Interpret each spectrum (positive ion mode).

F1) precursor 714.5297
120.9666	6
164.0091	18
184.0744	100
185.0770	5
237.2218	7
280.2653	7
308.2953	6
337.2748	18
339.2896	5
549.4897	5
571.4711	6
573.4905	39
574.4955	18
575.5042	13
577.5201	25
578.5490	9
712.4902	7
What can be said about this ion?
Unassigned. Elutes at 9.1 min.

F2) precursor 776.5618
184.0741	100	C5H15NO4P+
185.0784	5
307.3012	5	C21H39O+
385.2747	48
386.2791	14
392.2934	13
589.5231	4	C38H69O4+
774.5655	7
What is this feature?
Ion formula C45H79NO7P+; adduct and structure open. Confidence 1.00. Elutes at 9.3 min.

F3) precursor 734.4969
164.0085	7
184.0744	46
324.2558	5	C19H34NO3+
549.4897	100	C35H65O4+
550.4940	39
551.4966	13
What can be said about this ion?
Level 3: PS 32:1 | C38H72NO10P | [M+H]+. Elutes at 9.3 min.

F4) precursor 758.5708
184.0741	100	C5H15NO4P+
185.0777	6
207.9986	5
575.5051	9	C37H67O4+
577.5214	42	C37H69O4+
578.5257	11
758.5698	7	C42H81NO8P+ (precursor)
Best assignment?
Lipid: PC 34:2 (C42H80NO8P, [M+H]+). Elutes at 9.4 min.

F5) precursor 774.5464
184.0742	53	C5H15NO4P+
292.3014	5	C20H38N+
385.2756	100	C25H37O3+
386.2789	27
390.2789	16
392.2937	6
633.5261	5	C43H69O3+
What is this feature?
Ion formula C45H77NO7P+; adduct and structure open. Confidence 1.00. Elutes at 9.4 min.

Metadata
Source: Homo sapiens
Instrument: maXis
Study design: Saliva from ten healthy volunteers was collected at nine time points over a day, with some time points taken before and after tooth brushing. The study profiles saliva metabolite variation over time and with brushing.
Extract: methanol
Material: saliva
Time: time point 9
Study: SEED - Saliva Metabolomics
Keywords: SEED, Saliva
Repository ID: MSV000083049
